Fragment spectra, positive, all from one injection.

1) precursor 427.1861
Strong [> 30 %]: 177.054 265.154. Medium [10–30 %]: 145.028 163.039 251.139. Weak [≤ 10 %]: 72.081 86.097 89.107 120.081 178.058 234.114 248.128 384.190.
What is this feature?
Ion C23H27N2O6+, likely [M+H]+ of C23H26N2O6; structure open. Likely class: Phenols. Confidence 1.00. RT = 210 s.
Peak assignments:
  72.081 C4H10N+
  145.028 C9H5O2+
  163.039 C9H7O3+
  177.054 C10H9O3+
  251.139 C13H19N2O3+
  265.154 C14H21N2O3+
Structure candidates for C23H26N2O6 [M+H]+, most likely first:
  COc1cc(C=CC(=O)NCCCCNC(=O)C=Cc2ccc(O)c(O)c2)ccc1O (in silico) 0.20
  other 0.80

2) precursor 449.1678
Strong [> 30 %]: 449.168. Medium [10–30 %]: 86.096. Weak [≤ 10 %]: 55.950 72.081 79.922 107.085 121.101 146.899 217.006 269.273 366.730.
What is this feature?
Ion C23H26N2NaO6+, likely [M+Na]+ of C23H26N2O6; structure open. This ion alone may not settle the call. Confidence 0.93. RT = 210 s.
Peak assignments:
  72.081 C4H10N+
  86.096 C5H12N+
  107.085 C8H11+
  121.101 C9H13+
  449.168 C23H26N2NaO6+ (precursor)

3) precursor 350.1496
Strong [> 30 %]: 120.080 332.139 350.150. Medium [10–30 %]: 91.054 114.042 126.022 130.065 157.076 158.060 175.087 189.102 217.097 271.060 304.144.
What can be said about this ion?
Ion C20H20N3O3+, likely [M+H]+ of C20H19N3O3; structure open. Confidence 0.95. RT = 223 s.
Peak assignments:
  91.054 C7H7+
  120.080 C8H10N+
  130.065 C9H8N+
  157.076 C10H9N2+
  158.060 C10H8NO+
  175.087 C10H11N2O+
  189.102 C11H13N2O+
  217.097 C12H13N2O2+
  304.144 C19H18N3O+ (CH2O2 lost)
  332.139 C20H18N3O2+ (H2O lost)
  350.150 C20H20N3O3+ (precursor)
Structure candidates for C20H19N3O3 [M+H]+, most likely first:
  O=C1NC(Cc2ccccc2)C(=O)N2C1CC1(O)c3ccccc3NC21 0.50
  O=C1NC(Cc2cn(O)c3ccccc23)C(=O)NC1Cc1ccccc1 0.06
  other 0.44

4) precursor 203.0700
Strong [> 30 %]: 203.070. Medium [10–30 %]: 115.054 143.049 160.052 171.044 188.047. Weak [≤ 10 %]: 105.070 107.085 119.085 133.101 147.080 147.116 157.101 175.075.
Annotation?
Ion formula C12H11O3+; adduct and structure open. Confidence 1.00. RT = 252 s.
Peak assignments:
  105.070 C8H9+ (C4H2O3 lost)
  115.054 C9H7+ (C3H4O3 lost)
  119.085 C9H11+ (C3O3 lost)
  143.049 C10H7O+ (C2H4O2 lost)
  147.080 C10H11O+ (C2O2 lost)
  160.052 C10H8O2+•
  171.044 C11H7O2+ (CH4O lost)
  175.075 C11H11O2+ (CO lost)
  188.047 C11H8O3+•
  203.070 C12H11O3+ (precursor)

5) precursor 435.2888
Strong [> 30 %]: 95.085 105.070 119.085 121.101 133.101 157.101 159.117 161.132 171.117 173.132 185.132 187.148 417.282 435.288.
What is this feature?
Ion formula C29H39O3+; adduct and structure open. Confidence 0.99. RT = 253 s.
Peak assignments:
  95.085 C7H11+
  105.070 C8H9+
  119.085 C9H11+
  121.101 C9H13+
  133.101 C10H13+
  157.101 C12H13+
  159.117 C12H15+
  161.132 C12H17+
  171.117 C13H15+
  173.132 C13H17+
  185.132 C14H17+
  187.148 C14H19+
  435.288 C29H39O3+ (precursor)

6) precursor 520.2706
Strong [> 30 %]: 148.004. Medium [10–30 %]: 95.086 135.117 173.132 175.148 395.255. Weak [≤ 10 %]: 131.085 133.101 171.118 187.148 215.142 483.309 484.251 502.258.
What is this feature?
Ion C26H43NNaO6S+, likely [M+Na]+ of C26H43NO6S; structure open. Confidence 0.96. RT = 265 s.
Peak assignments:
  95.086 C7H11+
  131.085 C10H11+
  133.101 C10H13+
  135.117 C10H15+
  173.132 C13H17+
  175.148 C13H19+
  187.148 C14H19+
  215.142 C15H19O+
  395.255 C24H36NaO3+
  502.258 C26H41NNaO5S+ (H2O lost)

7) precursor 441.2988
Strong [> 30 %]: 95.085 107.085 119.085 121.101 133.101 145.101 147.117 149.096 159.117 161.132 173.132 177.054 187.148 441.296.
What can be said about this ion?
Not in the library, but it fragments like a known compound (COC(=O)C1(C)CCC2(C)CCC3(C)C(=C2C1)CC(=O)C1C2(C)CCC(=O)C(C)(C)C2CCC13C) offset by -42.0470 = -C3H6. Likely C28H40O4, observed as [M+H]+. The formula is firmer than the structure. RT = 274 s.
Peak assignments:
  95.085 C7H11+
  107.085 C8H11+
  119.085 C9H11+
  121.101 C9H13+
  133.101 C10H13+
  145.101 C11H13+
  147.117 C11H15+
  149.096 C10H13O+
  159.117 C12H15+
  161.132 C12H17+
  173.132 C13H17+
  187.148 C14H19+
  441.296 C28H41O4+ (precursor)

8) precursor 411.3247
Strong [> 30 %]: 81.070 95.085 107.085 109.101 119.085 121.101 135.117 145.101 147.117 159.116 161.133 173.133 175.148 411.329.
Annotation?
Not annotated. RT = 283 s

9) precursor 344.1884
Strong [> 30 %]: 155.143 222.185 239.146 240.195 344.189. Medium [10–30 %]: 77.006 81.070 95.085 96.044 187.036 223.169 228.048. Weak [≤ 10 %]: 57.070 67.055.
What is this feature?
Ion C17H30NO4S+, likely [M+H]+ of C17H29NO4S; structure open. Confidence 0.74. RT = 289 s.
Peak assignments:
  57.070 C4H9+
  67.055 C5H7+
  77.006 C2H5OS+
  81.070 C6H9+
  95.085 C7H11+
  96.044 C5H6NO+
  155.143 C10H19O+
  222.185 C14H24NO+
  223.169 C14H23O2+
  239.146 C14H23OS+
  240.195 C14H26NO2+
  344.189 C17H30NO4S+ (precursor)

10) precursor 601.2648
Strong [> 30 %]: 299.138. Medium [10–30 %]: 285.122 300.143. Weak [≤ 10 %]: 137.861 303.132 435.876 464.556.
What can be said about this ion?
Ion C33H37N4O7+, likely [M+H]+ of C33H36N4O7; structure open. Likely class: Tetrapyrroles and derivatives. Confidence 0.92. RT = 293 s.
Peak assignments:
  285.122 C16H17N2O3+
  299.138 C17H19N2O3+

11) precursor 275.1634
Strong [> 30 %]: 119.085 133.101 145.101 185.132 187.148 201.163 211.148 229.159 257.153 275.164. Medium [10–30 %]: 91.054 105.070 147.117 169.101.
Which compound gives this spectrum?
Ion formula C17H23O3+; adduct and structure open. Confidence 0.99. RT = 297 s.
Peak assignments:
  91.054 C7H7+
  105.070 C8H9+
  119.085 C9H11+
  133.101 C10H13+
  145.101 C11H13+
  147.117 C11H15+
  169.101 C13H13+
  185.132 C14H17+ (C3H6O3 lost)
  187.148 C14H19+ (C3H4O3 lost)
  201.163 C15H21+ (C2H2O3 lost)
  211.148 C16H19+ (CH2O2 + H2O lost)
  229.159 C16H21O+ (CH2O2 lost)
  257.153 C17H21O2+ (H2O lost)
  275.164 C17H23O3+ (precursor)

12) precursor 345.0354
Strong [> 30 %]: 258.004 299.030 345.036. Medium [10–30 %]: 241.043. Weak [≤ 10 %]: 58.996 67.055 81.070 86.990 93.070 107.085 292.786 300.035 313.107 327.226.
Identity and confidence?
Ion C16H13N2O3S2+, likely [M+H]+ of C16H12N2O3S2; structure open. Confidence 0.96. RT = 299 s.
Peak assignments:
  58.996 C2H3S+
  67.055 C5H7+
  86.990 C3H3OS+
  241.043 C13H9N2OS+
  258.004 C13H8NOS2+ (C3H5NO2 lost)
  299.030 C15H11N2OS2+ (CH2O2 lost)
  345.036 C16H13N2O3S2+ (precursor)
Structure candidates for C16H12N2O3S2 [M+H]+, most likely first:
  O=C(O)C1CSC(C2=NC3=CC(C=c4cc(O)ccc4=C3)S2)=N1 0.12
  COc1ccc2c(ccc3nc(C4=NC(C(=O)O)CS4)sc32)c1 (in silico) 0.10
  O=C(O)C1CSC(c2cc(O)c3c(c2)Sc2ccccc2N3)=N1 (in silico) 0.03
  other 0.75

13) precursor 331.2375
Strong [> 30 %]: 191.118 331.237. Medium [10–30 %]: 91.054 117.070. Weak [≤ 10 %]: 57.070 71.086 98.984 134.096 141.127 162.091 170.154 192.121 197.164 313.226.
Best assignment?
Ion formula C20H31N2O2+; adduct and structure open. Confidence 0.96. RT = 316 s.
Peak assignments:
  91.054 C7H7+
  117.070 C9H9+
  134.096 C9H12N+
  141.127 C9H17O+
  162.091 C10H12NO+
  191.118 C11H15N2O+
  197.164 C11H21N2O+
  331.237 C20H31N2O2+ (precursor)

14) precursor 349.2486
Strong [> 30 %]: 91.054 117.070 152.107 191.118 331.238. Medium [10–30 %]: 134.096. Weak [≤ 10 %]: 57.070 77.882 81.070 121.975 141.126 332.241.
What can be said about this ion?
Ion C20H33N2O3+, likely [M+H]+ of C20H32N2O3; structure open. Confidence 0.79. RT = 316 s.
Peak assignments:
  57.070 C4H9+
  81.070 C6H9+
  91.054 C7H7+
  117.070 C9H9+
  134.096 C9H12N+
  141.126 C9H17O+
  152.107 C9H14NO+
  191.118 C11H15N2O+
  331.238 C20H31N2O2+ (H2O lost)
Structure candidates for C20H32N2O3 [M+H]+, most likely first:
  CCCCCCCCC(=O)NCC(=O)NC(CO)Cc1ccccc1 (in silico) 0.15
  other 0.85

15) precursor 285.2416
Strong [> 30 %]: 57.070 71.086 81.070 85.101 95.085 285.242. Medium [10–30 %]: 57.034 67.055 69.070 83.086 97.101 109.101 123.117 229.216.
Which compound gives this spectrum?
Ion formula C17H33O3+; adduct and structure open. Confidence 1.00. RT = 330 s.
Peak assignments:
  57.034 C3H5O+
  57.070 C4H9+
  67.055 C5H7+
  69.070 C5H9+
  71.086 C5H11+
  81.070 C6H9+
  83.086 C6H11+
  85.101 C6H13+
  95.085 C7H11+
  97.101 C7H13+
  109.101 C8H13+
  123.117 C9H15+
  229.216 C14H29O2+ (C3H4O lost)
  285.242 C17H33O3+ (precursor)

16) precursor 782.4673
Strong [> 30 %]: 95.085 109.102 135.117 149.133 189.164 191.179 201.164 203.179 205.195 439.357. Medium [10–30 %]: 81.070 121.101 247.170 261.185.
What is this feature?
Ion C41H68NO13+, likely [M+NH4]+ of C41H64O13; structure open. Likely class: Prenol lipids. Confidence 1.00. RT = 341 s.
Peak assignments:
  81.070 C6H9+
  95.085 C7H11+
  109.102 C8H13+
  121.101 C9H13+
  135.117 C10H15+
  149.133 C11H17+
  189.164 C14H21+
  191.179 C14H23+
  201.164 C15H21+
  203.179 C15H23+
  205.195 C15H25+
  247.170 C16H23O2+
  261.185 C17H25O2+
  439.357 C30H47O2+
Structure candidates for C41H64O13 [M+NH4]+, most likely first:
  Narcissiflorine, CC1(C)CCC2(C(=O)O)CCC3(C)C(=CCC4C5(C)CCC(OC6OC(C(=O)O)C(OC7OC(CO)C(O)C7O)C(O)C6O)C(C)(C)C5CCC43C)C2C1 0.16
  Momordin Ic, CC1(C)CCC2(C(=O)O)CCC3(C)C(=CCC4C5(C)CCC(OC6OC(C(=O)O)C(O)C(OC7OCC(O)C(O)C7O)C6O)C(C)(C)C5CCC43C)C2C1 0.11
  other 0.73

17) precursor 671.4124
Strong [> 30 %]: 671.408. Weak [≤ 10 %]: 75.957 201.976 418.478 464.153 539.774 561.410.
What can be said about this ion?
No confident match or formula. RT = 345 s

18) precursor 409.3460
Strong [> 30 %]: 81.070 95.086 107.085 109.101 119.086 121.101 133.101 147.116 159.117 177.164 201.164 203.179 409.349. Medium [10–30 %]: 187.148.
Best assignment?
Level 3: related to the [M+H-H2O]+ ion of 3-Hydroxy-11-ursen-28,13-olide, CC1CCC23CCC4(C)C5(C)CCC6C(C)(C)C(O)CCC6(C)C5C=CC4(OC2=O)C3C1C, with -CO (-27.9949 Da). Ion formula C29H45O+. The formula is firmer than the structure. RT = 354 s.
Peak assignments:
  81.070 C6H9+
  95.086 C7H11+
  107.085 C8H11+
  109.101 C8H13+
  119.086 C9H11+
  121.101 C9H13+
  133.101 C10H13+
  147.116 C11H15+
  159.117 C12H15+
  177.164 C13H21+
  187.148 C14H19+
  201.164 C15H21+
  203.179 C15H23+
  409.349 C29H45O+ (precursor)

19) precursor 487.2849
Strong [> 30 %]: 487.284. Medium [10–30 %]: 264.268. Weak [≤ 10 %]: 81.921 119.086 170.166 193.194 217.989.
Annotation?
Unassigned. RT = 363 s

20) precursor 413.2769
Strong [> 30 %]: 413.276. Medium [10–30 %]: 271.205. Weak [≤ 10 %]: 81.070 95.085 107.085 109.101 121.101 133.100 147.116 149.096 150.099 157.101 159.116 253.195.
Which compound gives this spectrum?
Ion C23H38N2NaO3+, likely [M+Na]+ of C23H38N2O3; structure open. Likely class: Carboxylic acids and derivatives. This ion alone may not settle the call. Confidence 0.91. RT = 370 s.
Peak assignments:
  81.070 C6H9+
  95.085 C7H11+
  107.085 C8H11+
  109.101 C8H13+
  121.101 C9H13+
  133.100 C10H13+
  147.116 C11H15+
  149.096 C10H13O+
  157.101 C12H13+
  159.116 C12H15+
  253.195 C19H25+
  271.205 C19H27O+
  413.276 C23H38N2NaO3+ (precursor)

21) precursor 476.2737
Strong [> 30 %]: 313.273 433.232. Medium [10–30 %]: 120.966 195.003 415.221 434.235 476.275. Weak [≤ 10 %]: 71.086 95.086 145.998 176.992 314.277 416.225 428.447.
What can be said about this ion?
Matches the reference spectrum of LPE 16:0: C21H44NO7P, ion [M+Na]+. The spectrum gives chain length, not branching or attachment site. RT = 373 s.
Peak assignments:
  95.086 C7H11+
  145.998 C2H6NNaO3P+
  176.992 C3H7NaO5P+
  195.003 C3H9NaO6P+
  313.273 C19H37O3+
  415.221 C19H37NaO6P+ (C2H7NO lost)
  433.232 C19H39NaO7P+ (C2H5N lost)
  476.275 C21H44NNaO7P+ (precursor)

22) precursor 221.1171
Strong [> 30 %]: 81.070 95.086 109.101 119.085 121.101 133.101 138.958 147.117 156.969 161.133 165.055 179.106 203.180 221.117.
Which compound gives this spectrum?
Ion formula C13H17O3+; adduct and structure open. Confidence 0.94. RT = 386 s.
Peak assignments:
  81.070 C6H9+
  95.086 C7H11+
  109.101 C8H13+
  119.085 C9H11+
  121.101 C9H13+
  133.101 C10H13+ (C3H4O3 lost)
  147.117 C11H15+ (C2H2O3 lost)
  165.055 C9H9O3+ (C4H8 lost)
  179.106 C11H15O2+ (C2H2O lost)
  221.117 C13H17O3+ (precursor)

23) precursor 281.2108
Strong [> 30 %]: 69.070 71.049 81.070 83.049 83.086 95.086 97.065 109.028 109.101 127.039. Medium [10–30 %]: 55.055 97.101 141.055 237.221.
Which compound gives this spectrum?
Ion formula C17H29O3+; adduct and structure open. Confidence 0.98. RT = 400 s.
Peak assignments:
  55.055 C4H7+
  69.070 C5H9+
  71.049 C4H7O+
  81.070 C6H9+
  83.049 C5H7O+
  83.086 C6H11+
  95.086 C7H11+
  97.065 C6H9O+
  97.101 C7H13+
  109.028 C6H5O2+
  109.101 C8H13+
  127.039 C6H7O3+
  141.055 C7H9O3+
  237.221 C16H29O+ (CO2 lost)

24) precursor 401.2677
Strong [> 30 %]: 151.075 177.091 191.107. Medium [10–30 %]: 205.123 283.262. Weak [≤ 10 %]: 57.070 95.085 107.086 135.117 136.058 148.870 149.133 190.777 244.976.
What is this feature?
Ion C25H37O4+, likely [M+H]+ of C25H36O4; structure open. Likely class: Prenol lipids. Confidence 0.90. RT = 412 s.
Peak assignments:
  57.070 C4H9+
  95.085 C7H11+
  107.086 C8H11+
  135.117 C10H15+
  149.133 C11H17+
  151.075 C9H11O2+
  177.091 C11H13O2+
  191.107 C12H15O2+
  205.123 C13H17O2+
Structure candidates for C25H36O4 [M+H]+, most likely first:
  11'-carboxy-gamma-tocotrienol, CC(=CCCC1(C)CCc2cc(O)c(C)c(C)c2O1)CCC=C(C)CCC(=O)O 0.51
  CCCOC(=O)C(C)=CCCC(C)=CCCC1(C)CCc2cc(O)cc(C)c2O1 0.08
  other 0.41

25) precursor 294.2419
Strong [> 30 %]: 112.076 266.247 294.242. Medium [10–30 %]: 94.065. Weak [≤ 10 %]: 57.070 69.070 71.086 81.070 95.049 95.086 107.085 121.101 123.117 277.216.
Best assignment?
Ion formula probably C18H32NO2+. Confidence 0.70. RT = 414 s.
Peak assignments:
  57.070 C4H9+
  69.070 C5H9+
  71.086 C5H11+
  81.070 C6H9+
  94.065 C6H8N+
  95.049 C6H7O+
  95.086 C7H11+
  107.085 C8H11+
  112.076 C6H10NO+
  121.101 C9H13+
  123.117 C9H15+
  266.247 C17H32NO+ (CO lost)
  277.216 C18H29O2+ (NH3 lost)
  294.242 C18H32NO2+ (precursor)

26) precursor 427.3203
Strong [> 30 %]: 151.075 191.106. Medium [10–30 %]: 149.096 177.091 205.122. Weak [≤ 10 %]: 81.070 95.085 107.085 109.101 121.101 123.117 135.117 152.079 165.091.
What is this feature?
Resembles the [M+H]+ spectrum of a known compound (CC(C)=CCCC(C)=CCCC(C)=CCC=C(C)CCc1cc(O)cc(O)c1O, m/z 399.2894); the precursor differs by +C2H4. That gives C28H42O3 ([M+H]+). The link is tentative. RT = 418 s.
Peak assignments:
  81.070 C6H9+
  95.085 C7H11+
  107.085 C8H11+
  109.101 C8H13+
  121.101 C9H13+
  123.117 C9H15+
  135.117 C10H15+
  151.075 C9H11O2+
  165.091 C10H13O2+
  177.091 C11H13O2+
  191.106 C12H15O2+
  205.122 C13H17O2+

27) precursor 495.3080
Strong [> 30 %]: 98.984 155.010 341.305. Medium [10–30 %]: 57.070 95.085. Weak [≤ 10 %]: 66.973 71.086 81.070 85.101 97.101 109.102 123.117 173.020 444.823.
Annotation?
Ion formula C24H48O8P+; adduct and structure open. Likely class: Glycerophospholipids. Confidence 0.93. RT = 435 s.
Peak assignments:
  57.070 C4H9+
  71.086 C5H11+
  81.070 C6H9+
  85.101 C6H13+
  95.085 C7H11+
  97.101 C7H13+
  98.984 H4O4P+
  109.102 C8H13+
  123.117 C9H15+
  155.010 C3H8O5P+
  341.305 C21H41O3+

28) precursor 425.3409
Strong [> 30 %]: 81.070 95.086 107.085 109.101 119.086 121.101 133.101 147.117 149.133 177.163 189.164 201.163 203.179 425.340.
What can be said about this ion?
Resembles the [M+H-H2O]+ spectrum of 3-Hydroxy-11-ursen-28,13-olide (CC1CCC23CCC4(C)C5(C)CCC6C(C)(C)C(O)CCC6(C)C5C=CC4(OC2=O)C3C1C, m/z 437.3414); the precursor differs by -C. That gives C29H45O2+. The link is tentative. RT = 435 s.
Peak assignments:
  81.070 C6H9+
  95.086 C7H11+
  107.085 C8H11+
  109.101 C8H13+
  119.086 C9H11+
  121.101 C9H13+
  133.101 C10H13+
  147.117 C11H15+
  149.133 C11H17+
  177.163 C13H21+
  189.164 C14H21+
  201.163 C15H21+
  203.179 C15H23+
  425.340 C29H45O2+ (precursor)

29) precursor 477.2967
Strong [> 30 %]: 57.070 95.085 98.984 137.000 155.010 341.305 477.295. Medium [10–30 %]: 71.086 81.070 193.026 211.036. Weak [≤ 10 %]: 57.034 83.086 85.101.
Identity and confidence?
Ion formula C29H42NaO4+; adduct and structure open. This ion alone may not settle the call. Confidence 0.93. RT = 437 s.
Peak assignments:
  57.034 C3H5O+
  57.070 C4H9+
  71.086 C5H11+
  81.070 C6H9+
  83.086 C6H11+
  85.101 C6H13+
  95.085 C7H11+
  193.026 C11H6NaO2+
  211.036 C11H8NaO3+
  477.295 C29H42NaO4+ (precursor)

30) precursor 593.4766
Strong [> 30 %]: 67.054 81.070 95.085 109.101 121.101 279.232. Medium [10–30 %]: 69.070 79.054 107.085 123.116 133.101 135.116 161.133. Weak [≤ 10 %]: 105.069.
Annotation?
Ion formula C36H65O6+; adduct and structure open. Confidence 0.99. RT = 454 s.
Peak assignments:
  67.054 C5H7+
  69.070 C5H9+
  79.054 C6H7+
  81.070 C6H9+
  95.085 C7H11+
  105.069 C8H9+
  107.085 C8H11+
  109.101 C8H13+
  121.101 C9H13+
  123.116 C9H15+
  133.101 C10H13+
  135.116 C10H15+
  161.133 C12H17+
  279.232 C18H31O2+

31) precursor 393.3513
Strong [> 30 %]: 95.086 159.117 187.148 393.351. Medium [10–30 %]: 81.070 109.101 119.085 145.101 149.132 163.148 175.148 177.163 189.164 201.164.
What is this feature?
Ion formula C29H45+; adduct and structure open. Confidence 1.00. RT = 462 s.
Peak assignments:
  81.070 C6H9+
  95.086 C7H11+
  109.101 C8H13+
  119.085 C9H11+
  145.101 C11H13+
  149.132 C11H17+
  159.117 C12H15+
  163.148 C12H19+
  175.148 C13H19+
  177.163 C13H21+
  187.148 C14H19+
  189.164 C14H21+
  201.164 C15H21+
  393.351 C29H45+ (precursor)

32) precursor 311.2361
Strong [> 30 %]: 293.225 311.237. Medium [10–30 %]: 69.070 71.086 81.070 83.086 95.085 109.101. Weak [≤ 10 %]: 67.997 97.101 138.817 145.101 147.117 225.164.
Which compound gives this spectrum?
Ion formula C22H31O+; adduct and structure open. Confidence 0.97. RT = 465 s.
Peak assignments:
  69.070 C5H9+
  71.086 C5H11+
  81.070 C6H9+
  83.086 C6H11+
  95.085 C7H11+
  97.101 C7H13+
  109.101 C8H13+
  145.101 C11H13+
  147.117 C11H15+
  225.164 C17H21+ (C5H10O lost)
  293.225 C22H29+ (H2O lost)
  311.237 C22H31O+ (precursor)

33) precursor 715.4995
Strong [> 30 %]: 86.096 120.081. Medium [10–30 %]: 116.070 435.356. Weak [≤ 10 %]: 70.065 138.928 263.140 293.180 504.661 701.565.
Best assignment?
Ion C40H67N4O7+, likely [M+H]+ of C40H66N4O7; structure open. Confidence 0.94. RT = 473 s.
Peak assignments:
  86.096 C5H12N+
  116.070 C5H10NO2+
  120.081 C8H10N+
  435.356 C26H47N2O3+

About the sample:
Sample origin: Mus musculus
Mass spectrometer: Q Exactive
Sleep: ad libitum
Strain: C57BL/6N
Extract: methanol-water (1:1)
Material: stool
Latitude and longitude as deposited: 42.06 N, 87.67 W
Method: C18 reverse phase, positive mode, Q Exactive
Time: pre sleep deprivation
Treatment: MV
Data set: ONR Primary - Stool
Tags: sleep, GNPS, ONR, Stool, Metabolomics
